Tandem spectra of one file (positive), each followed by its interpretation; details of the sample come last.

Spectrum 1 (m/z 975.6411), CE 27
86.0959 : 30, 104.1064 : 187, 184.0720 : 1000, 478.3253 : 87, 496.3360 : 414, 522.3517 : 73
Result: No confident match or formula. RT 202 s.

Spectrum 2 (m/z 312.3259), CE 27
83.0848 : 6 <C6H11+>, 88.0749 : 10 <C4H10NO+>, 89.0590 : 5, 294.3138 : 13 <C20H40N+ (loss of H2O)>, 312.3236 : 1000 <precursor>
Result: Composition C20H42NO+; not identified further. RT 207 s.

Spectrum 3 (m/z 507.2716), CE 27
273.1075 : 6 <C14H18NaO4+>, 359.1800 : 63 <C19H28NaO5+>, 433.2383 : 6, 434.2408 : 6, 507.2678 : 1000 <precursor>
Result: Composition C29H40NaO6+; not identified further. RT 192 s.
Possible structures for C29H40O6 [M+Na]+ (probability): CCCc1ccc(C2OC(C(O)CO)C3OC(c4ccc(CCC)cc4)OC(CCC)C3O2)cc1: 10%; not listed: 90%

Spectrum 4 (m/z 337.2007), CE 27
81.0694 : 161 <C6H9+>, 83.0850 : 46 <C6H11+>, 85.0279 : 50 <C4H5O2+>, 85.0643 : 129 <C5H9O+>, 93.0693 : 112 <C7H9+>, 95.0850 : 69 <C7H11+>, 99.0799 : 43 <C6H11O+>, 107.0848 : 63 <C8H11+>, 109.0642 : 145 <C7H9O+>, 111.0434 : 48 <C6H7O2+>, 111.0798 : 307 <C7H11O+>, 125.0953 : 52 <C8H13O+>, 127.0745 : 126 <C7H11O2+>, 133.1003 : 322 <C10H13+>, 135.0795 : 72 <C9H11O+>, 149.0950 : 1000 <C10H13O+>, 153.0899 : 209 <C9H13O2+>, 171.1003 : 140 <C9H15O3+>
Result: Composition C19H29O5+; not identified further. May be an in-source fragment. RT 218 s.

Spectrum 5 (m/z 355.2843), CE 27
81.0695 : 832 <C6H9+>, 83.0850 : 490 <C6H11+>, 95.0850 : 1000 <C7H11+>, 97.1006 : 565 <C7H13+>, 107.0849 : 229 <C8H11+>, 109.1005 : 752 <C8H13+>, 119.0847 : 215 <C9H11+>, 121.1004 : 358 <C9H13+>, 123.1161 : 488 <C9H15+>, 133.1003 : 350 <C10H13+>, 135.1161 : 230 <C10H15+>, 147.1158 : 230 <C11H15+>, 155.1421 : 283 <C10H19O+>, 161.1314 : 289 <C12H17+>, 175.1469 : 206 <C13H19+>, 245.2245 : 505 <C18H29+>, 263.2350 : 409 <C18H31O+ (loss of C3H8O3)>, 355.2818 : 619 <precursor>
Result: Composition C21H39O4+; not identified further. RT 157 s.

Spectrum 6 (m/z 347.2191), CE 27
80.9472 : 67, 125.8620 : 46, 126.9503 : 53, 162.1326 : 47, 185.8399 : 44, 209.1132 : 82 <C10H18NaO3+>, 234.1651 : 45, 280.2337 : 69, 315.8413 : 48, 329.2062 : 763 <C19H30NaO3+ (loss of H2O)>, 347.2168 : 1000 <precursor>
Result: Ion C19H32NaO4+, likely [M+Na]+ of C19H32O4; structure open. Another ion of the same compound would help confirm this. RT 186 s.

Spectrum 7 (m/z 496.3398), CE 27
184.0721 : 1000 <C5H15NO4P+>
Result: Composition C24H51NO7P+; not identified further. Likely class: Glycerophospholipids. RT 181 s.

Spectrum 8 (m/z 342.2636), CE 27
81.0695 : 199 <C6H9+>, 95.0851 : 231 <C7H11+>, 97.1004 : 140 <C7H13+>, 107.0849 : 222 <C8H11+>, 109.1005 : 333 <C8H13+>, 119.0844 : 147 <C9H11+>, 121.1001 : 141 <C9H13+>, 123.0794 : 135 <C8H11O+>, 125.0953 : 957 <C8H13O+>, 133.1003 : 987 <C10H13+>, 137.0952 : 240 <C9H13O+>, 145.0999 : 160 <C11H13+>, 151.1107 : 1000 <C10H15O+>, 163.1107 : 194 <C11H15O+>, 179.1052 : 136 <C11H15O2+>, 257.1877 : 147 <C18H25O+ (loss of CH11NO3)>, 275.1987 : 497 <C18H27O2+ (loss of CH9NO2)>, 293.2088 : 141 <C18H29O3+ (loss of CH7NO)>
Result: Composition C19H36NO4+; not identified further. Likely class: Fatty Acyls. RT 186 s.

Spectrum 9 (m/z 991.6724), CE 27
184.0720 : 1000 <C5H15NO4P+>, 478.3257 : 44 <C24H49NO6P+>, 496.3360 : 202 <C24H51NO7P+>
Result: Composition C48H101N2O14P2+; not identified further. RT 178 s.

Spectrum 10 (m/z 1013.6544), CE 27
86.0959 : 71 <C5H12N+>, 146.9807 : 260 <C2H5NaO4P+>, 313.2712 : 117, 459.2448 : 851, 518.3178 : 1000 <C24H50NNaO7P+>
Result: Composition C48H100N2NaO14P2+; not identified further. Likely class: Glycerophospholipids. RT 177 s.

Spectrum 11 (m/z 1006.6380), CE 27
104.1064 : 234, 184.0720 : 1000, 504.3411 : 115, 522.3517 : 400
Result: Unknown. RT 224 s.

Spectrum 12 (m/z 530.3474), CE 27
85.0643 : 31, 111.0798 : 49 <C7H11O+>, 127.0745 : 35, 133.1003 : 1000 <C10H13+>, 147.0794 : 32, 149.0951 : 208 <C10H13O+>, 153.0900 : 92 <C9H13O2+>, 171.1004 : 245 <C9H15O3+>, 189.1108 : 226 <C9H17O4+>, 337.1986 : 30, 485.2867 : 38
Result: Composition C31H48NO6+; not identified further. Likely class: Benzene and substituted derivatives. RT 228 s.

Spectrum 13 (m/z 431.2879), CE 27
123.0521 : 14 <C4H8N2NaO+>, 151.0468 : 38 <C5H8N2NaO2+>, 152.0308 : 49 <C5H7NNaO3+>, 169.0572 : 83 <C5H10N2NaO3+>, 284.2329 : 10 <C18H31NNa+>, 386.2635 : 13 <C22H37NNaO3+ (loss of CH3NO)>, 414.2584 : 69 <C23H37NNaO4+ (loss of NH3)>, 431.2847 : 1000 <precursor>
Result: Ion C23H40N2NaO4+, likely [M+Na]+ of C23H40N2O4; structure open. Likely class: Carboxylic acids and derivatives. RT 154 s.

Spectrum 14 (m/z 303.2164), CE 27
89.0228 : 1000 <C3H5O3+>, 145.0849 : 122 <C7H13O3+>
Result: Composition C16H31O5+; not identified further. RT 182 s.

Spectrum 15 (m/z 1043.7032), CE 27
184.0721 : 1000 <C5H15NO4P+>, 504.3415 : 39, 522.3518 : 186
Result: Composition C52H105N2O14P2+; not identified further. Likely class: Glycerophospholipids. RT 202 s.

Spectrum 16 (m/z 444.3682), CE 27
85.0279 : 301 <C4H5O2+>, 103.0384 : 19 <C4H7O3+>, 144.1010 : 17 <C7H14NO2+>, 145.0485 : 89 <C6H9O4+>, 247.2404 : 12, 265.2506 : 18 <C18H33O+>, 359.0255 : 13, 367.2817 : 24 <C22H39O4+ (loss of C3H11NO)>, 385.2925 : 16 <C22H41O5+ (loss of C3H9N)>, 444.3650 : 1000 <precursor>
Result: Lipid: CAR 18:0;O (C25H49NO5, [M+H]+). RT 212 s.

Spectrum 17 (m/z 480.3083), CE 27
339.2869 : 1000 <C21H39O3+>
Result: lysophosphatidylethanolamine; LPE 18:1; C23H46NO7P; [M+H]+. The chain is known only by its carbons and double bonds. RT 204 s.

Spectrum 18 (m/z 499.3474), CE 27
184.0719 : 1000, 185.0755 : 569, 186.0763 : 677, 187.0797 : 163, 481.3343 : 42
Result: Unknown. RT 176 s.

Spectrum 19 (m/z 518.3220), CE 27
86.0960 : 151 <C5H12N+>, 146.9809 : 865 <C2H5NaO4P+>, 313.2715 : 528 <C19H37O3+>, 459.2453 : 1000 <C21H41NaO7P+ (loss of C3H9N)>, 518.3184 : 350 <precursor>
Result: Composition C24H50NNaO7P+; not identified further. RT 179 s.

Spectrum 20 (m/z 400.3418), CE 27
85.0279 : 805 <C4H5O2+>, 144.1009 : 32 <C7H14NO2+>, 239.2352 : 58 <C16H31O+>, 338.3391 : 49 <C22H44NO+ (loss of CH2O3)>, 341.2660 : 172 <C20H37O4+ (loss of C3H9N)>, 400.3394 : 1000 <precursor>
Result: Level 3: CAR 16:0 | C23H45NO4 | [M+H]+. RT 195 s.

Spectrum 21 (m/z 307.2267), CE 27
81.0694 : 278 <C6H9+>, 93.0694 : 220 <C7H9+>, 95.0850 : 222 <C7H11+>, 105.0693 : 165 <C8H9+>, 107.0850 : 189 <C8H11+>, 109.0641 : 147 <C7H9O+>, 119.0847 : 210 <C9H11+>, 123.0795 : 159 <C8H11O+>, 125.0952 : 289 <C8H13O+>, 131.0847 : 152 <C10H11+>, 133.1004 : 262 <C10H13+>, 145.1002 : 169 <C11H13+>, 149.0951 : 201 <C10H13O+>, 151.1107 : 165 <C10H15O+>, 159.1157 : 154 <C12H15+>, 219.1727 : 1000, 275.1987 : 335 <C18H27O2+ (loss of CH4O)>, 307.2244 : 278 <precursor>
Result: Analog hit: FA 18:2;O3 | [M+H-2H2O]+ | delta +14.0157 | +CH2. That gives C19H31O3+. The scaffold is a hypothesis. RT 162 s.

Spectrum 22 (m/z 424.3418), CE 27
83.0851 : 34 <C6H11+>, 85.0279 : 586 <C4H5O2+>, 97.1007 : 38 <C7H13+>, 109.1006 : 18, 144.1010 : 35 <C7H14NO2+>, 245.2246 : 23, 263.2351 : 20, 424.3391 : 1000 <precursor>
Result: Composition C25H46NO4+; not identified further. Likely class: Fatty Acyls. RT 151 s.

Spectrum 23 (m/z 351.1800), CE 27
97.0278 : 30, 97.0641 : 47 <C6H9O+>, 111.0797 : 32, 127.0743 : 52 <C7H11O2+>, 147.0795 : 1000 <C10H11O+>, 151.0740 : 42 <C9H11O2+>, 165.0896 : 43 <C10H13O2+>, 169.0847 : 37
Result: Composition C19H27O6+; not identified further. RT 221 s.

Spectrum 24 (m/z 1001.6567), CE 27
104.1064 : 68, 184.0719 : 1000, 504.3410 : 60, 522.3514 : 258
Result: No annotation. RT 213 s.

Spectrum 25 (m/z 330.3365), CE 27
88.0752 : 13, 106.0857 : 19, 312.3238 : 38 <C20H42NO+ (loss of H2O)>, 330.3342 : 1000 <precursor>
Result: Composition C20H44NO2+; not identified further. RT 166 s.

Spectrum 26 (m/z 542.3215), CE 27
86.0960 : 104 <C5H12N+>, 104.1064 : 423 <C5H14NO+>, 146.9808 : 430 <C2H5NaO4P+>, 337.2714 : 194 <C21H37O3+>, 359.2531 : 58 <C21H36NaO3+>, 483.2450 : 1000 <C23H41NaO7P+ (loss of C3H9N)>, 542.3183 : 206 <precursor>
Result: Composition C26H50NNaO7P+; not identified further. Likely class: Glycerophospholipids. RT 158 s.

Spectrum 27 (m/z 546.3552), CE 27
184.0720 : 1000 <C5H15NO4P+>, 207.9967 : 79
Result: Composition C28H53NO7P+; not identified further. Likely class: Glycerophospholipids. RT 160 s.

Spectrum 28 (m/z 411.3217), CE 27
83.0599 : 78 <C4H7N2+>, 84.0439 : 119 <C4H6NO+>, 101.0704 : 76 <C4H9N2O+>, 102.0544 : 36, 129.0651 : 489 <C5H9N2O2+>, 130.0490 : 1000 <C5H8NO3+>, 147.0754 : 447 <C5H11N2O3+>, 247.2402 : 33, 265.2507 : 97 <C18H33O+>, 282.2771 : 63 <C18H36NO+>
Result: Ion C23H43N2O4+, likely [M+H]+ of C23H42N2O4; structure open. Likely class: Carboxylic acids and derivatives. RT 219 s.

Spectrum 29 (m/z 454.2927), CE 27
257.2455 : 30, 313.2712 : 1000 <C19H37O3+>, 339.2868 : 59
Result: [M+H]+ of LPE 16:0, C21H44NO7P (rule-based lipid annotation). Branching and the place of the chain on the backbone are not determined. RT 178 s.

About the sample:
Source: Helicoverpa armigera
Acquired on: Thermo Fusion Tribrid Orbitrap
Study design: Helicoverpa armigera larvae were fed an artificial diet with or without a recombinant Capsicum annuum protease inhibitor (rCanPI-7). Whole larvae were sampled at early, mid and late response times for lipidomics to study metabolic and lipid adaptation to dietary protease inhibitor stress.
Sample metadata: treatment: artificial diet (control); method: positive mode; material: whole larvae; time: early response (0.5-6 h); medium: artificial diet
Dataset: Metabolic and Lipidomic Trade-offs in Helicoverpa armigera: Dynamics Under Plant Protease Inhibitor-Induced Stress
